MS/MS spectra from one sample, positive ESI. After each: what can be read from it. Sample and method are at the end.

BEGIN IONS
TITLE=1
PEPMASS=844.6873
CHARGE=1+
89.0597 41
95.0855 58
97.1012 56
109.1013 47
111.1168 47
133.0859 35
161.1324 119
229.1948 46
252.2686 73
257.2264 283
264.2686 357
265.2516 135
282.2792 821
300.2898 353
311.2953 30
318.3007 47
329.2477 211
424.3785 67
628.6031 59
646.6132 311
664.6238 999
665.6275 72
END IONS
Ion C48H94NO10+, likely [M+H]+ of C48H93NO10; structure open. Class: Sphingolipids. RT 6.8 min. Energy setting: 30.

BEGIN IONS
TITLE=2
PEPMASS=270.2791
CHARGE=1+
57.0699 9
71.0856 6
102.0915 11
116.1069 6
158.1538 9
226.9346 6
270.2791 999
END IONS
Ion C17H36NO+, likely [M+H]+ of C17H35NO; structure open. RT 7.0 min. Energy setting: 30.
Structure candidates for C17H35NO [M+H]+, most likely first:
- N,N-bis(2-ethylhexyl)formamide, CCCCC(CC)CN(C=O)CC(CC)CCCC 0.27
- N,N-dioctylformamide, CCCCCCCCN(C=O)CCCCCCCC 0.06
- N-octylnonanamide, CCCCCCCCNC(=O)CCCCCCCC 0.04
- not listed 0.63

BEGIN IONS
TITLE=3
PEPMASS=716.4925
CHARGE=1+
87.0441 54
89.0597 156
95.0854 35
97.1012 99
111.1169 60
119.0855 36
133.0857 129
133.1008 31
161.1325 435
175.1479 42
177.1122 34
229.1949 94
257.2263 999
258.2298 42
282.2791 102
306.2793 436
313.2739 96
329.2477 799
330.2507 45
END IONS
The ion is C36H71NNaO11+. This ion alone may not settle the call. RT 7.1 min. Energy setting: 30.

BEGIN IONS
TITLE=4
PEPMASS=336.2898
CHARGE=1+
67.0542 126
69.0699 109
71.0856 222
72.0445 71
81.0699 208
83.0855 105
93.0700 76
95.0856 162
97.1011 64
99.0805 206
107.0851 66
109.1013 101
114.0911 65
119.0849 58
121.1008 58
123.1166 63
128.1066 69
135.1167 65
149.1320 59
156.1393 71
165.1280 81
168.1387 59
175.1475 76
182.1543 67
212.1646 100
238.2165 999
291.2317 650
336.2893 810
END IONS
Ion C21H38NO2+, likely [M+H]+ of C21H37NO2; structure open. RT 7.1 min. Energy setting: 30.

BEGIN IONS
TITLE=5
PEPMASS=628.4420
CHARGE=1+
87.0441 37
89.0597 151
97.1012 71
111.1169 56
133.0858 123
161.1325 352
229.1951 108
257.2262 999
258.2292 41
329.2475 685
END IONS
Ion C34H62NO9+, likely [M+NH4]+ of C34H58O9; structure open. Class: Prenol lipids. RT 7.1 min. Energy setting: 30.
Structure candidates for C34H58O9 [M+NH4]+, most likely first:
- CC(C)C1=CC2=CCC3C(C)(C(=O)OCCOCCOCCOCCOCCOCCOCCO)CCCC3(C)C2CC1 (in silico) 0.17
- not listed 0.83

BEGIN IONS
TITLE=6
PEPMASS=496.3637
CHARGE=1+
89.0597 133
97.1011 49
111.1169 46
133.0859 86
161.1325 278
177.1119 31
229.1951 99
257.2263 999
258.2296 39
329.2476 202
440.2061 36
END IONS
Ion C28H50NO6+, likely [M+NH4]+ of C28H46O6; structure open. RT 7.1 min. Energy setting: 30.
Structure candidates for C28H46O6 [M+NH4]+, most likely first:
- CC(C)C1=CC2=CCC3C(C)(C(=O)OCCOCCOCCOCCO)CCCC3(C)C2CC1 (in silico) 0.07
- C=CC1(C)CCC2C(=CCC3C(C)(C(=O)OCCOCCOCCOCCO)CCCC23C)C1 (in silico) 0.06
- not listed 0.87

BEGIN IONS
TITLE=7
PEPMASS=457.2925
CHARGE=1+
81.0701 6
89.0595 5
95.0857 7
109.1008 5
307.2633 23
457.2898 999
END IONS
Ion C26H42NaO5+, likely [M+Na]+ of C26H42O5; structure open. This ion alone may not settle the call. RT 7.1 min. Energy setting: 30.

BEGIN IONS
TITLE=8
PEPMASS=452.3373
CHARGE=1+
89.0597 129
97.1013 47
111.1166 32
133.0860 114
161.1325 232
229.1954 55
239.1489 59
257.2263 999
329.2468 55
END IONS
Ion C26H46NO5+, likely [M+NH4]+ of C26H42O5; structure open. Class: Prenol lipids. RT 7.1 min. Energy setting: 30.
Structure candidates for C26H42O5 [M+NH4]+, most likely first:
- CC(C)C1=CC2=C(CC1)C1(C)CCCC(C)(C(=O)OCCOCCOCCO)C1CC2 0.39
- C=CC1(C)CCC2C(=CCC3C(C)(C(=O)OCCOCCOCCO)CCCC23C)C1 0.17
- not listed 0.44

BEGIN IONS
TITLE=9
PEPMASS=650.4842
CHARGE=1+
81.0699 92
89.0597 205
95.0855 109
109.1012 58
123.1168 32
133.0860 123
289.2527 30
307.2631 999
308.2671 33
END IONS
Ion C34H68NO10+, likely [M+NH4]+ of C34H64O10; structure open. Class: Fatty Acyls. RT 7.2 min. Energy setting: 30.
Structure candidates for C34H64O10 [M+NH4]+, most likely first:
- CCCCCC=CCC=CCCCCCCCC(=O)OCCOCCOCCOCCOCCOCCOCCOCCO (in silico) 0.19
- not listed 0.81

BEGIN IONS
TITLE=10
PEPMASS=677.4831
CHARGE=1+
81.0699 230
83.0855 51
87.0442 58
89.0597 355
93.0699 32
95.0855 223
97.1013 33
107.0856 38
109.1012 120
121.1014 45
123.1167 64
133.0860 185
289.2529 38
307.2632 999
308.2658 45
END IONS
The ion is C36H69O11+. This ion alone may not settle the call. RT 7.2 min. Energy setting: 30.

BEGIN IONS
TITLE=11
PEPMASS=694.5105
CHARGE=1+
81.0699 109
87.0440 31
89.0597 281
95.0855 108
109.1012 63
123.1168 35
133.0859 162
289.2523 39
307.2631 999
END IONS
Ion C36H72NO11+, likely [M+NH4]+ of C36H68O11; structure open. Class: Fatty Acyls. RT 7.2 min. Energy setting: 30.
Structure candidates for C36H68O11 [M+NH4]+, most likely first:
- CCCCCC=CCC=CCCCCCCCC(=O)OCCOCCOCCOCCOCCOCCOCCOCCOCCO (in silico) 0.22
- not listed 0.78

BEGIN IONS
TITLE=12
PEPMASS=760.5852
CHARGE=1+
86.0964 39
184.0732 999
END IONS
PC 34:1, C42H82NO8P, [M+H]+; phosphatidylcholine by its class-specific fragments. RT 7.2 min. Energy setting: 30.

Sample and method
Source: Lacticaseibacillus casei
MS platform: Thermo Orbitrap Exploris 120
Treatment: hydrogen peroxide oxidative stress
Time: 2 hours
Genotype: wild type
Medium: MRS
Method: positive ion mode, reversed phase
Material: bacterial cells
Dose: 1.5 mM
Study: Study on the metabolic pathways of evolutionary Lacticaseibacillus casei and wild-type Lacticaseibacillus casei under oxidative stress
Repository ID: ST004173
